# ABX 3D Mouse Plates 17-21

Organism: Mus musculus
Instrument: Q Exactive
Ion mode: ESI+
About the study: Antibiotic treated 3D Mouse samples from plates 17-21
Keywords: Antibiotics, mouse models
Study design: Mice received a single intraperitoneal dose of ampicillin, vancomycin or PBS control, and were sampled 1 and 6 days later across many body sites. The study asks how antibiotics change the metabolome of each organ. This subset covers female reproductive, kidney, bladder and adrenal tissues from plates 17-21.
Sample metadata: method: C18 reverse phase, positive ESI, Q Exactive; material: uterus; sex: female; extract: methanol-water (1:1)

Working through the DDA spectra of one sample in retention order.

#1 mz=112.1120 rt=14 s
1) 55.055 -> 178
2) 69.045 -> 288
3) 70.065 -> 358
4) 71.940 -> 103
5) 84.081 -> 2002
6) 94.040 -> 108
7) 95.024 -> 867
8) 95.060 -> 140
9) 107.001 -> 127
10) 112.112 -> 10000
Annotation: Ion formula C7H14N+; adduct and structure open.
Annotated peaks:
112.112 = precursor
84.081 = C5H10N+ (C2H4 lost)
70.065 = C4H8N+ (C3H6 lost)
55.055 = C4H7+ (C3H7N lost)

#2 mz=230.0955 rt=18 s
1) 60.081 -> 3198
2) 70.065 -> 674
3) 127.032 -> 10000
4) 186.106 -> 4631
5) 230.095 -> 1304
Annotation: [M]+, C9H16N3O2S, C[N+](C)(C)C(Cc1c[nH]c(=S)[nH]1)C(=O)O, Ergothioneine [level 2].
Annotated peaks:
230.095 = precursor
186.106 = C8H16N3S+ (CO2 lost)
127.032 = C5H7N2S+
60.081 = C3H10N+ protonated trimethylamine

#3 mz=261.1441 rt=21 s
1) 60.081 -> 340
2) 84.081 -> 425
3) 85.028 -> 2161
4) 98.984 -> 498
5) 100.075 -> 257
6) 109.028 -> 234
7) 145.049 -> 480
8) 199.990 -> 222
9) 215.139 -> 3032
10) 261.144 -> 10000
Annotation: Ion formula C11H21N2O5+; adduct and structure open.
Annotated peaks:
261.144 = precursor
215.139 = C10H19N2O3+ (CH2O2 lost)
145.049 = C6H9O4+
109.028 = C6H5O2+
100.075 = C5H10NO+
85.028 = C4H5O2+
84.081 = C5H10N+
60.081 = C3H10N+

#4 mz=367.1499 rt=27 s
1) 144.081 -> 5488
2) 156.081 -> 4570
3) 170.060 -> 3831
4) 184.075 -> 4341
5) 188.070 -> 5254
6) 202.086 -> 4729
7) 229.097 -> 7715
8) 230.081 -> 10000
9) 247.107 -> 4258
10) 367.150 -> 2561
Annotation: Level 4: C17H22N2O7 | [M+H]+.
Annotated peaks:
367.150 = precursor
247.107 = C13H15N2O3+
230.081 = C13H12NO3+
229.097 = C13H13N2O2+
202.086 = C12H12NO2+
188.070 = C11H10NO2+
184.075 = C12H10NO+
170.060 = C11H8NO+
156.081 = C11H10N+
144.081 = C10H10N+

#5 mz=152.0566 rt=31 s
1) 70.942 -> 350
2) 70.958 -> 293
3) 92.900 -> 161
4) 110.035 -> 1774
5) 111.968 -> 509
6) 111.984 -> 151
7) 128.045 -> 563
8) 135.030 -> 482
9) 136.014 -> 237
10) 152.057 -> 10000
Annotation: Ion formula C5H6N5O+; adduct and structure open.
Annotated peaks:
152.057 = precursor
135.030 = C5H3N4O+ (NH3 lost)
110.035 = C4H4N3O+ (CH2N2 lost)

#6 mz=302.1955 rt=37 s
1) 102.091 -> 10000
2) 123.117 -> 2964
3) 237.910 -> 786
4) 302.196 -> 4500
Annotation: Ion formula C15H28NO5+; adduct and structure open.
Chance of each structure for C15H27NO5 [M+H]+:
0.22 CC1(C)CC(OC(=O)CCC(=O)O)CC(C)(C)N1CCO
0.06 CCON1C(C)(C)CC(OC(=O)CCC(=O)O)CC1(C)C
0.72 none of these
Annotated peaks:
302.196 = precursor
123.117 = C9H15+
102.091 = C5H12NO+

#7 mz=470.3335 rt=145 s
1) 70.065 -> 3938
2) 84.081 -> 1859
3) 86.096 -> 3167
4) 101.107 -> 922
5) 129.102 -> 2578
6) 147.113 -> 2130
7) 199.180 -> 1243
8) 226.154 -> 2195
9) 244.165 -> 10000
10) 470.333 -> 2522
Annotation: Ion formula C23H44N5O5+; adduct and structure open.
Annotated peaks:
470.333 = precursor
244.165 = C11H22N3O3+
226.154 = C11H20N3O2+
199.180 = C11H23N2O+
147.113 = C6H15N2O2+
129.102 = C6H13N2O+
101.107 = C5H13N2+
86.096 = C5H12N+
84.081 = C5H10N+
70.065 = C4H8N+

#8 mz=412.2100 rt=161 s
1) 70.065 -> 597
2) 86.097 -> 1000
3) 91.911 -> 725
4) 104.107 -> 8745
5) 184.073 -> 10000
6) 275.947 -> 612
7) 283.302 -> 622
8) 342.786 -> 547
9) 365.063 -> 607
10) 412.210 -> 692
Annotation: Ion C17H35NO8P+, likely [M+H]+ of C17H34NO8P; structure open.
Annotated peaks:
412.210 = precursor
184.073 = C5H15NO4P+
104.107 = C5H14NO+
86.097 = C5H12N+
70.065 = C4H8N+

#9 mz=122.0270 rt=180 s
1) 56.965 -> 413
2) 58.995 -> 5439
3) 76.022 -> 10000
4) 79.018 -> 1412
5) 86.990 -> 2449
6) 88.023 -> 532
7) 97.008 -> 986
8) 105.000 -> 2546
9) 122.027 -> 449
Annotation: [M+H]+ of Cysteine (C3H7NO2S); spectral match. C(N)(CS)C(=O)O.
Annotated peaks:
122.027 = precursor
105.000 = C3H5O2S+ (NH3 lost)
86.990 = C3H3OS+ (H2O + NH3 lost)
76.022 = C2H6NS+ (CH2O2 lost)
58.995 = C2H3S+ (CH5NO2 lost)

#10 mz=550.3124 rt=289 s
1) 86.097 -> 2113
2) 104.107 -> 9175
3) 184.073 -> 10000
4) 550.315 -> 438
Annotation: Ion formula C26H49NO9P+; adduct and structure open. Class: Glycerophospholipids.
Annotated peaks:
550.315 = precursor
184.073 = C5H15NO4P+
104.107 = C5H14NO+
86.097 = C5H12N+

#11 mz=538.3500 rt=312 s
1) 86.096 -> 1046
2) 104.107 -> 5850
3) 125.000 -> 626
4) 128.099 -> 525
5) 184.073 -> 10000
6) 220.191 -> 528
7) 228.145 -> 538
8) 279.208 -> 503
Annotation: [M+H]+ of LPC 18:1;O, C26H52NO8P.
Annotated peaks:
279.208 = C14H32O3P+
220.191 = C11H26NO3+
184.073 = C5H15NO4P+
125.000 = C2H6O4P+
104.107 = C5H14NO+
86.096 = C5H12N+

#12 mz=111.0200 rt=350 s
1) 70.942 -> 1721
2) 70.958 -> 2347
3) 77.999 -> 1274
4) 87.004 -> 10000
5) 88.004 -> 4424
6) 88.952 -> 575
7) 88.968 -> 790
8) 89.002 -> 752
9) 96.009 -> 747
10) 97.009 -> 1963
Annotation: No annotation.

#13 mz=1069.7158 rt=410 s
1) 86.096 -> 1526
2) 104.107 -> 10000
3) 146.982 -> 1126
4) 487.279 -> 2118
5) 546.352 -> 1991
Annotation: Ion formula C52H108N2NaO14P2+; adduct and structure open.
Annotated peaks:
146.982 = C2H5NaO4P+
104.107 = C5H14NO+
86.096 = C5H12N+

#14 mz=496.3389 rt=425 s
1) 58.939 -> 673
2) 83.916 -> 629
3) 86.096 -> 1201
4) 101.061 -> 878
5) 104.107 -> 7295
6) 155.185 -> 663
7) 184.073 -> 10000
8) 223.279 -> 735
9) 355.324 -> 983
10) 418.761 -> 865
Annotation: Ion formula C24H51NO7P+; adduct and structure open.
Annotated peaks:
184.073 = C5H15NO4P+
104.107 = C5H14NO+
86.096 = C5H12N+

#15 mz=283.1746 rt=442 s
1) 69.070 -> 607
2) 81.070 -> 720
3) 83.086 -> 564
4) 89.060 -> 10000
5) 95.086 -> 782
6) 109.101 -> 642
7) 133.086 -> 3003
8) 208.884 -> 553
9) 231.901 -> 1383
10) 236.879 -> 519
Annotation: Ion formula C12H27O7+; adduct and structure open. Possibly formed in the source.
Annotated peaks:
133.086 = C6H13O3+
109.101 = C8H13+
95.086 = C7H11+
89.060 = C4H9O2+
83.086 = C6H11+
81.070 = C6H9+
69.070 = C5H9+

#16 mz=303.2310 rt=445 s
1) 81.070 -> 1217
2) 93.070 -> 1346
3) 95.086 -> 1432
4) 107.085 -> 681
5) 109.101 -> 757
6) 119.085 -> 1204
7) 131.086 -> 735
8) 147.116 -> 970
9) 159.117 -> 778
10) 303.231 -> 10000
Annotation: Ion formula C20H31O2+; adduct and structure open. Class: Fatty Acyls.
Annotated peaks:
303.231 = precursor
159.117 = C12H15+
147.116 = C11H15+
131.086 = C10H11+
119.085 = C9H11+
109.101 = C8H13+
107.085 = C8H11+
95.086 = C7H11+
93.070 = C7H9+
81.070 = C6H9+

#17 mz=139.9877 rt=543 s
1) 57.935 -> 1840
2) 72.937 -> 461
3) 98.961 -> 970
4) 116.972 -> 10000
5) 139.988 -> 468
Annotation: No confident match or formula.

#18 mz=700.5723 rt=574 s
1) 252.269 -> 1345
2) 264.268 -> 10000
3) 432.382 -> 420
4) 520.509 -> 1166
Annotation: Head-group and chain ions give hexosylceramide: HexCer 18:1;O2/16:0, C40H77NO8, [M+H]+. Double-bond positions are not determined.
Annotated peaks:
520.509 = C34H66NO2+
264.268 = C18H34N+
252.269 = C17H34N+

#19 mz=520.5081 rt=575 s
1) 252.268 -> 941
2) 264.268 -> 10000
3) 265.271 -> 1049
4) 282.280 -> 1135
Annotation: Lipid: Cer 18:1;O2/16:0 (C34H67NO3, [M+H-H2O]+). Double-bond positions are not determined.
Annotated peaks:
282.280 = C18H36NO+
264.268 = C18H34N+
252.268 = C17H34N+

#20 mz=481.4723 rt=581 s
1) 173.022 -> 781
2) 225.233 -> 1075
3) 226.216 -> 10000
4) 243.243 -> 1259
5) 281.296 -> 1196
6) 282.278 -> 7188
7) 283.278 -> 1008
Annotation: Ion C30H61N2O2+, likely [M+H]+ of C30H60N2O2; structure open.
Chance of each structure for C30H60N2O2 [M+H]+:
0.18 CCCCCCCCCCCCCCCC(=O)NCCNC(=O)CCCCCCCCCCC (in silico)
0.82 none of these
Annotated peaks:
282.278 = C18H36NO+
281.296 = C18H37N2+
243.243 = C14H31N2O+
226.216 = C14H28NO+
225.233 = C14H29N2+
